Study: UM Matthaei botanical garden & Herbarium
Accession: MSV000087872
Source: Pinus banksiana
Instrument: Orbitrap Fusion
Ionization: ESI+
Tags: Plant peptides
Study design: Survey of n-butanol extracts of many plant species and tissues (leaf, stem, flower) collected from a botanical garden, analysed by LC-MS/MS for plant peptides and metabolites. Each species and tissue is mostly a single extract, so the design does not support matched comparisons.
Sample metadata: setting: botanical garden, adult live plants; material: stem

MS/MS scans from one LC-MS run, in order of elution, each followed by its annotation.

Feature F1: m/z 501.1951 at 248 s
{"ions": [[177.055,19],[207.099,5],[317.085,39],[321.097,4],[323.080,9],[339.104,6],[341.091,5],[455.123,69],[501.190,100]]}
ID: Unknown.

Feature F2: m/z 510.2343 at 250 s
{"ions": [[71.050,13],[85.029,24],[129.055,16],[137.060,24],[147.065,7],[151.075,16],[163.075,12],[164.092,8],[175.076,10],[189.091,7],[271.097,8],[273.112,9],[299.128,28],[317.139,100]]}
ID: [M+NH4]+ of C25H32O10. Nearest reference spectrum Massonianoside B, COc1cc(C2Oc3c(O)cc(CCCO)cc3C2CO)ccc1OC1OC(C)C(O)C(O)C1O; the fit is partial, so an isomer is as likely.
Fragment ions: 71.050 = C4H7O+; 85.029 = C4H5O2+; 129.055 = C6H9O3+; 137.060 = C8H9O2+; 147.065 = C6H11O4+; 151.075 = C9H11O2+; 163.075 = C10H11O2+; 164.092 = C6H14NO4+; 175.076 = C11H11O2+; 189.091 = C12H13O2+; 271.097 = C16H15O4+; 273.112 = C16H17O4+; 299.128 = C18H19O4+; 317.139 = C18H21O5+ loss of C7H15NO5

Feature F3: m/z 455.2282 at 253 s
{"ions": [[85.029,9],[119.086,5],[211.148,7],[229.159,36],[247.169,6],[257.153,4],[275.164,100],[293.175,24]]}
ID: Likely formula C23H34O9 ([M+H]+, ion C23H35O9+). Confidence 0.93.
Fragment ions: 85.029 = C4H5O2+; 119.086 = C9H11+; 211.148 = C16H19+; 229.159 = C16H21O+; 247.169 = C16H23O2+; 257.153 = C17H21O2+ loss of C6H14O7; 275.164 = C17H23O3+ loss of C6H12O6; 293.175 = C17H25O4+ loss of C6H10O5

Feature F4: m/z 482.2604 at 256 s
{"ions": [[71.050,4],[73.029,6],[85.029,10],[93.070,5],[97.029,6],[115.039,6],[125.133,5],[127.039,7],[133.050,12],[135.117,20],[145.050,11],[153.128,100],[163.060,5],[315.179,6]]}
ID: Likely formula C21H36O11 ([M+NH4]+, ion C21H40NO11+). Confidence 0.97.
Fragment ions: 71.050 = C4H7O+; 73.029 = C3H5O2+; 85.029 = C4H5O2+; 93.070 = C7H9+; 97.029 = C5H5O2+; 115.039 = C5H7O3+; 125.133 = C9H17+; 127.039 = C6H7O3+; 133.050 = C5H9O4+; 135.117 = C10H15+; 145.050 = C6H9O4+; 153.128 = C10H17O+; 163.060 = C6H11O5+; 315.179 = C16H27O6+ loss of C5H13NO5

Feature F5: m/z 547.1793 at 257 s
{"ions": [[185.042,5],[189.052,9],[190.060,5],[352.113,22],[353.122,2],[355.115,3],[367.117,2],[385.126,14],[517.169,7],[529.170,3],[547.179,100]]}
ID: Likely formula C25H32O12 ([M+Na]+, ion C25H32NaO12+). Confidence 0.99.
Possible structures for C25H32O12 [M+Na]+ (probability): COc1cc(C(=O)C(CO)Oc2ccc(CCCO)cc2OC2OC(CO)C(O)C(O)C2O)ccc1O (in silico) 0.17; none of these 0.83
Fragment ions: 185.042 = C6H10NaO5+; 189.052 = C9H10NaO3+; 190.060 = C9H11NaO3+•; 352.113 = C15H21NaO8+•; 355.115 = C18H20NaO6+ loss of C7H12O6; 367.117 = C19H20NaO6+ loss of C6H12O6; 385.126 = C19H22NaO7+ loss of C6H10O5; 517.169 = C24H30NaO11+ loss of CH2O; 529.170 = C25H30NaO11+ loss of H2O; 547.179 = C25H32NaO12+ (precursor)

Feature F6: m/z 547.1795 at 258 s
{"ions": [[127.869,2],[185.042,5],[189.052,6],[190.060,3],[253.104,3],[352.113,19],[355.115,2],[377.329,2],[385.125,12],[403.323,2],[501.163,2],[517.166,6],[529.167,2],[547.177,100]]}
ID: Likely formula C25H32O12 ([M+Na]+, ion C25H32NaO12+). Confidence 0.97.
Possible structures for C25H32O12 [M+Na]+ (probability): COc1cc(C(=O)C(CO)Oc2ccc(CCCO)cc2OC2OC(CO)C(O)C(O)C2O)ccc1O (in silico) 0.17; none of these 0.83
Fragment ions: 185.042 = C6H10NaO5+; 189.052 = C9H10NaO3+; 190.060 = C9H11NaO3+•; 253.104 = C11H18NaO5+; 352.113 = C15H21NaO8+•; 355.115 = C18H20NaO6+ loss of C7H12O6; 385.125 = C19H22NaO7+ loss of C6H10O5; 517.166 = C24H30NaO11+ loss of CH2O; 529.167 = C25H30NaO11+ loss of H2O; 547.177 = C25H32NaO12+ (precursor)

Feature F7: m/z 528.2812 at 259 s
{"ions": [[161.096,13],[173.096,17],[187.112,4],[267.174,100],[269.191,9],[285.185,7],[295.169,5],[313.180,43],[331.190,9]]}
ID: Likely formula C26H38O10 ([M+NH4]+, ion C26H42NO10+). Confidence 0.98.
Fragment ions: 161.096 = C11H13O+; 173.096 = C12H13O+; 187.112 = C13H15O+; 267.174 = C19H23O+; 269.191 = C19H25O+; 285.185 = C19H25O2+; 331.190 = C20H27O4+ loss of C6H15NO6

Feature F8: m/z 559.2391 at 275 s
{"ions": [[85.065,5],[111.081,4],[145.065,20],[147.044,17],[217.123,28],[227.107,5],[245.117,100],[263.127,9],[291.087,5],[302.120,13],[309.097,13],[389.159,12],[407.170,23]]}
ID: Composition C26H39O13+; not identified further. Confidence 0.99.
Fragment ions: 85.065 = C5H9O+; 111.081 = C7H11O+; 145.065 = C10H9O+; 147.044 = C9H7O2+; 217.123 = C14H17O2+; 227.107 = C15H15O2+; 245.117 = C15H17O3+; 263.127 = C15H19O4+; 291.087 = C15H15O6+; 309.097 = C15H17O7+; 407.170 = C21H27O8+ loss of C5H12O5

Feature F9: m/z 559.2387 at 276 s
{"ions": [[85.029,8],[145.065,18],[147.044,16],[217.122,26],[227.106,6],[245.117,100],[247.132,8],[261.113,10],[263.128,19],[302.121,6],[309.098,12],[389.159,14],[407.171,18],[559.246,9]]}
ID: Composition C26H39O13+; not identified further. Confidence 0.99.
Fragment ions: 85.029 = C4H5O2+; 145.065 = C10H9O+; 147.044 = C9H7O2+; 217.122 = C14H17O2+; 227.106 = C15H15O2+; 245.117 = C15H17O3+; 247.132 = C15H19O3+; 261.113 = C15H17O4+; 263.128 = C15H19O4+; 309.098 = C15H17O7+; 407.171 = C21H27O8+ loss of C5H12O5

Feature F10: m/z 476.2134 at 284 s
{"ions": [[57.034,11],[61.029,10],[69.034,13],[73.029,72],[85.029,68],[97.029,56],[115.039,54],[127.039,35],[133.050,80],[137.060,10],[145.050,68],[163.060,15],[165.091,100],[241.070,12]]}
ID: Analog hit: Phenylethyl primeveroside | OC1COC(OCC2OC(OCCc3ccccc3)C(O)C(O)C2O)C(O)C1O | [M+NH4]+ | delta +42.0106 | +C2H2O. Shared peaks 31, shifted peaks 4. Ion C21H34NO11+, neutral C21H30O11. The link is tentative.
Fragment ions: 57.034 = C3H5O+; 61.029 = C2H5O2+; 69.034 = C4H5O+; 73.029 = C3H5O2+; 85.029 = C4H5O2+; 97.029 = C5H5O2+; 115.039 = C5H7O3+; 127.039 = C6H7O3+; 133.050 = C5H9O4+; 145.050 = C6H9O4+; 163.060 = C6H11O5+; 165.091 = C10H13O2+; 241.070 = C11H13O6+

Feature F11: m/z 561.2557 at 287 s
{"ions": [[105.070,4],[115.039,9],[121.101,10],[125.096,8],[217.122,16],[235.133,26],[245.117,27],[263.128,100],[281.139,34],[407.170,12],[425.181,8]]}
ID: Likely formula C26H40O13 ([M+H]+, ion C26H41O13+). Confidence 0.93.
Fragment ions: 105.070 = C8H9+; 115.039 = C5H7O3+; 121.101 = C9H13+; 125.096 = C8H13O+; 217.122 = C14H17O2+; 235.133 = C14H19O3+; 245.117 = C15H17O3+; 263.128 = C15H19O4+; 281.139 = C15H21O5+; 425.181 = C21H29O9+ loss of C5H12O4

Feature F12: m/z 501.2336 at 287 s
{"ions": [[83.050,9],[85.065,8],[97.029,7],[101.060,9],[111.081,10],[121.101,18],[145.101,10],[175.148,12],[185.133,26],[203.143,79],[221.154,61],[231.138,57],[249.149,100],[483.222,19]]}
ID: Composition C24H37O11+; not identified further. Confidence 0.96.
Fragment ions: 83.050 = C5H7O+; 85.065 = C5H9O+; 97.029 = C5H5O2+; 101.060 = C5H9O2+; 111.081 = C7H11O+; 121.101 = C9H13+; 145.101 = C11H13+; 175.148 = C13H19+; 185.133 = C14H17+; 203.143 = C14H19O+; 221.154 = C14H21O2+; 231.138 = C15H19O2+; 249.149 = C15H21O3+; 483.222 = C24H35O10+ loss of H2O

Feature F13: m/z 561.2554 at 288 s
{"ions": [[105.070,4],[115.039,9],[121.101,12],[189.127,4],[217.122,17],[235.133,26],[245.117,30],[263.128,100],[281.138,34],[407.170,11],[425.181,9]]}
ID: Likely formula C26H40O13 ([M+H]+, ion C26H41O13+). Confidence 0.93.
Fragment ions: 105.070 = C8H9+; 115.039 = C5H7O3+; 121.101 = C9H13+; 189.127 = C13H17O+; 217.122 = C14H17O2+; 235.133 = C14H19O3+; 245.117 = C15H17O3+; 263.128 = C15H19O4+; 281.138 = C15H21O5+; 425.181 = C21H29O9+ loss of C5H12O4

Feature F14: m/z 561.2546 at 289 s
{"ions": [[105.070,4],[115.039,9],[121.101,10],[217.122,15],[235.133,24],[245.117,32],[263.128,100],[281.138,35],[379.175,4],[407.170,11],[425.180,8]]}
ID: Likely formula C26H40O13 ([M+H]+, ion C26H41O13+). Confidence 0.93.
Fragment ions: 105.070 = C8H9+; 115.039 = C5H7O3+; 121.101 = C9H13+; 217.122 = C14H17O2+; 235.133 = C14H19O3+; 245.117 = C15H17O3+; 263.128 = C15H19O4+; 281.138 = C15H21O5+; 379.175 = C20H27O7+ loss of C6H14O6; 425.180 = C21H29O9+ loss of C5H12O4

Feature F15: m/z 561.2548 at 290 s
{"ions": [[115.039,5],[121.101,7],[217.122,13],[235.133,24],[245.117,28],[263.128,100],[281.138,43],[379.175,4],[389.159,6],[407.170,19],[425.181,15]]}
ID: Likely formula C26H40O13 ([M+H]+, ion C26H41O13+). Confidence 0.93.
Fragment ions: 115.039 = C5H7O3+; 121.101 = C9H13+; 217.122 = C14H17O2+; 235.133 = C14H19O3+; 245.117 = C15H17O3+; 263.128 = C15H19O4+; 281.138 = C15H21O5+; 379.175 = C20H27O7+ loss of C6H14O6; 425.181 = C21H29O9+ loss of C5H12O4

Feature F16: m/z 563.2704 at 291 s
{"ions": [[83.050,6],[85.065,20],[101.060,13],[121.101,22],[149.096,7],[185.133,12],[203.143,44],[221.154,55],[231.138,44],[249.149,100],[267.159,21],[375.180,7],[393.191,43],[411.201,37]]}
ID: Likely formula C26H42O13 ([M+H]+, ion C26H43O13+). Confidence 0.91.
Fragment ions: 83.050 = C5H7O+; 85.065 = C5H9O+; 101.060 = C5H9O2+; 121.101 = C9H13+; 149.096 = C10H13O+; 185.133 = C14H17+; 203.143 = C14H19O+; 221.154 = C14H21O2+; 231.138 = C15H19O2+; 249.149 = C15H21O3+; 267.159 = C15H23O4+; 411.201 = C21H31O8+ loss of C5H12O5

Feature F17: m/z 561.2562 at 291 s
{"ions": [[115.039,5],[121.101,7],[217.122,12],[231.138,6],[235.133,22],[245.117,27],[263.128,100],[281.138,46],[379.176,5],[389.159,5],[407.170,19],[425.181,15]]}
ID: Likely formula C26H40O13 ([M+H]+, ion C26H41O13+). Confidence 0.93.
Fragment ions: 115.039 = C5H7O3+; 121.101 = C9H13+; 217.122 = C14H17O2+; 231.138 = C15H19O2+; 235.133 = C14H19O3+; 245.117 = C15H17O3+; 263.128 = C15H19O4+; 281.138 = C15H21O5+; 379.176 = C20H27O7+ loss of C6H14O6; 425.181 = C21H29O9+ loss of C5H12O4

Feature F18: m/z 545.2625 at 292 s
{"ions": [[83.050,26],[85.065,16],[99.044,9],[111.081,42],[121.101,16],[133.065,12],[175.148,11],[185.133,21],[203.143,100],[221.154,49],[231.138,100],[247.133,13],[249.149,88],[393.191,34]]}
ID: Composition C26H41O12+; not identified further. Confidence 1.00.
Fragment ions: 83.050 = C5H7O+; 85.065 = C5H9O+; 99.044 = C5H7O2+; 111.081 = C7H11O+; 121.101 = C9H13+; 133.065 = C9H9O+; 175.148 = C13H19+; 185.133 = C14H17+; 203.143 = C14H19O+; 221.154 = C14H21O2+; 231.138 = C15H19O2+; 247.133 = C15H19O3+; 249.149 = C15H21O3+; 393.191 = C21H29O7+ loss of C5H12O5

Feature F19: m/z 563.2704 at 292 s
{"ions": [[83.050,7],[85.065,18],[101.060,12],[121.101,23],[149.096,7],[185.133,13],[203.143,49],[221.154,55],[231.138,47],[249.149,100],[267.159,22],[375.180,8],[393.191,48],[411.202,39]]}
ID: Likely formula C26H42O13 ([M+H]+, ion C26H43O13+). Confidence 0.91.
Fragment ions: 83.050 = C5H7O+; 85.065 = C5H9O+; 101.060 = C5H9O2+; 121.101 = C9H13+; 149.096 = C10H13O+; 185.133 = C14H17+; 203.143 = C14H19O+; 221.154 = C14H21O2+; 231.138 = C15H19O2+; 249.149 = C15H21O3+; 267.159 = C15H23O4+; 411.202 = C21H31O8+ loss of C5H12O5

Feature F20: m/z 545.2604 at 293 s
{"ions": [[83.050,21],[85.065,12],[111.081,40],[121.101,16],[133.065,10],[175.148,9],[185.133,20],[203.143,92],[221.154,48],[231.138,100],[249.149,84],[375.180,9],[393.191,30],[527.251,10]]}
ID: Composition C26H41O12+; not identified further. Confidence 1.00.
Fragment ions: 83.050 = C5H7O+; 85.065 = C5H9O+; 111.081 = C7H11O+; 121.101 = C9H13+; 133.065 = C9H9O+; 175.148 = C13H19+; 185.133 = C14H17+; 203.143 = C14H19O+; 221.154 = C14H21O2+; 231.138 = C15H19O2+; 249.149 = C15H21O3+; 393.191 = C21H29O7+ loss of C5H12O5; 527.251 = C26H39O11+ loss of H2O

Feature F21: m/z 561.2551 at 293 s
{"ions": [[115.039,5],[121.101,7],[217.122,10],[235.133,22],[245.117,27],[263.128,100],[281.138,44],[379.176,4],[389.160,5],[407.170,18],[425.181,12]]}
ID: Likely formula C26H40O13 ([M+H]+, ion C26H41O13+). Confidence 0.93.
Fragment ions: 115.039 = C5H7O3+; 121.101 = C9H13+; 217.122 = C14H17O2+; 235.133 = C14H19O3+; 245.117 = C15H17O3+; 263.128 = C15H19O4+; 281.138 = C15H21O5+; 379.176 = C20H27O7+ loss of C6H14O6; 425.181 = C21H29O9+ loss of C5H12O4

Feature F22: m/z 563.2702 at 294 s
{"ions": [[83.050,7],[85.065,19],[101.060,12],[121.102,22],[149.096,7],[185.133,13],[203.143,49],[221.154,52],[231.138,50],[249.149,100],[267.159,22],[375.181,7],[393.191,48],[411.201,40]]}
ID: Likely formula C26H42O13 ([M+H]+, ion C26H43O13+). Confidence 0.91.
Fragment ions: 83.050 = C5H7O+; 85.065 = C5H9O+; 101.060 = C5H9O2+; 121.102 = C9H13+; 149.096 = C10H13O+; 185.133 = C14H17+; 203.143 = C14H19O+; 221.154 = C14H21O2+; 231.138 = C15H19O2+; 249.149 = C15H21O3+; 267.159 = C15H23O4+; 411.201 = C21H31O8+ loss of C5H12O5

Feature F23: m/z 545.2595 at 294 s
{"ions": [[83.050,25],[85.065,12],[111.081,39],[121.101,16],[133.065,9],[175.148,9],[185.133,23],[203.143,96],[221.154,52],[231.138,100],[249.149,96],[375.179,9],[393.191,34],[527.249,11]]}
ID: Composition C26H41O12+; not identified further. Confidence 1.00.
Fragment ions: 83.050 = C5H7O+; 85.065 = C5H9O+; 111.081 = C7H11O+; 121.101 = C9H13+; 133.065 = C9H9O+; 175.148 = C13H19+; 185.133 = C14H17+; 203.143 = C14H19O+; 221.154 = C14H21O2+; 231.138 = C15H19O2+; 249.149 = C15H21O3+; 393.191 = C21H29O7+ loss of C5H12O5; 527.249 = C26H39O11+ loss of H2O

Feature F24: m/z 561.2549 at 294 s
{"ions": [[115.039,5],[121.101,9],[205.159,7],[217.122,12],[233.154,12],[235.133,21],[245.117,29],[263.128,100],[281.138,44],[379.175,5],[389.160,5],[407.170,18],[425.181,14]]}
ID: Likely formula C26H40O13 ([M+H]+, ion C26H41O13+). Confidence 0.93.
Fragment ions: 115.039 = C5H7O3+; 121.101 = C9H13+; 205.159 = C14H21O+; 217.122 = C14H17O2+; 233.154 = C15H21O2+; 235.133 = C14H19O3+; 245.117 = C15H17O3+; 263.128 = C15H19O4+; 281.138 = C15H21O5+; 379.175 = C20H27O7+ loss of C6H14O6; 425.181 = C21H29O9+ loss of C5H12O4

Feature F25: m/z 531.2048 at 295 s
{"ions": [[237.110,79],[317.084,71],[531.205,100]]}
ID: Composition C22H36NaO13+; not identified further. Confidence 0.95.
Fragment ions: 237.110 = C11H18NaO4+; 317.084 = C11H18NaO9+; 531.205 = C22H36NaO13+ (precursor)

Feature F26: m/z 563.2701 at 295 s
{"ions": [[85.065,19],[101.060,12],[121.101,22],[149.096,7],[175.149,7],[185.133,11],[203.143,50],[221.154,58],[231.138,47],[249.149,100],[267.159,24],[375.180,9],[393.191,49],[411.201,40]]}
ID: Likely formula C26H42O13 ([M+H]+, ion C26H43O13+). Confidence 0.91.
Fragment ions: 85.065 = C5H9O+; 101.060 = C5H9O2+; 121.101 = C9H13+; 149.096 = C10H13O+; 175.149 = C13H19+; 185.133 = C14H17+; 203.143 = C14H19O+; 221.154 = C14H21O2+; 231.138 = C15H19O2+; 249.149 = C15H21O3+; 267.159 = C15H23O4+; 411.201 = C21H31O8+ loss of C5H12O5

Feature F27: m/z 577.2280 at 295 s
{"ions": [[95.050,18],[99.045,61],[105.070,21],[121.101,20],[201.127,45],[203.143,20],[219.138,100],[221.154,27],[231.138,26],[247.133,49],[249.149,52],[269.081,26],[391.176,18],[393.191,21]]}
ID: Composition C29H37O12+; not identified further. Confidence 0.92.
Fragment ions: 95.050 = C6H7O+; 99.045 = C5H7O2+; 105.070 = C8H9+; 121.101 = C9H13+; 201.127 = C14H17O+; 203.143 = C14H19O+; 219.138 = C14H19O2+; 221.154 = C14H21O2+; 231.138 = C15H19O2+; 247.133 = C15H19O3+; 249.149 = C15H21O3+; 269.081 = C16H13O4+; 391.176 = C21H27O7+ loss of C8H10O5; 393.191 = C21H29O7+ loss of C8H8O5

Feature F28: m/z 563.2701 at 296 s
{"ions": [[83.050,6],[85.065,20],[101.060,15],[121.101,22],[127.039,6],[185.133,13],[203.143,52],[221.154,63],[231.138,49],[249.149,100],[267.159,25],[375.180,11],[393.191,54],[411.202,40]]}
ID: Likely formula C26H42O13 ([M+H]+, ion C26H43O13+). Confidence 0.91.
Fragment ions: 83.050 = C5H7O+; 85.065 = C5H9O+; 101.060 = C5H9O2+; 121.101 = C9H13+; 127.039 = C6H7O3+; 185.133 = C14H17+; 203.143 = C14H19O+; 221.154 = C14H21O2+; 231.138 = C15H19O2+; 249.149 = C15H21O3+; 267.159 = C15H23O4+; 411.202 = C21H31O8+ loss of C5H12O5

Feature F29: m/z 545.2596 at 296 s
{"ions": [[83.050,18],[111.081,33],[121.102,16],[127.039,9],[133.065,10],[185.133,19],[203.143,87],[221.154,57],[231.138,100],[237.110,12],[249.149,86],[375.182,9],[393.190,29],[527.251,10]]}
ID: Composition C26H41O12+; not identified further. Confidence 1.00.
Fragment ions: 83.050 = C5H7O+; 111.081 = C7H11O+; 121.102 = C9H13+; 127.039 = C6H7O3+; 133.065 = C9H9O+; 185.133 = C14H17+; 203.143 = C14H19O+; 221.154 = C14H21O2+; 231.138 = C15H19O2+; 249.149 = C15H21O3+; 393.190 = C21H29O7+ loss of C5H12O5; 527.251 = C26H39O11+ loss of H2O

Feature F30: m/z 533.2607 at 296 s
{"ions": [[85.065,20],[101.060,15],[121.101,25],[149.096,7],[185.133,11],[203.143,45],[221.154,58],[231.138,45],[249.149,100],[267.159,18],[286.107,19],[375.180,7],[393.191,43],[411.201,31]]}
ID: Likely formula C25H40O12 ([M+H]+, ion C25H41O12+). Confidence 0.93.
Fragment ions: 85.065 = C5H9O+; 101.060 = C5H9O2+; 121.101 = C9H13+; 149.096 = C10H13O+; 185.133 = C14H17+; 203.143 = C14H19O+; 221.154 = C14H21O2+; 231.138 = C15H19O2+; 249.149 = C15H21O3+; 267.159 = C15H23O4+; 411.201 = C21H31O8+ loss of C4H10O4
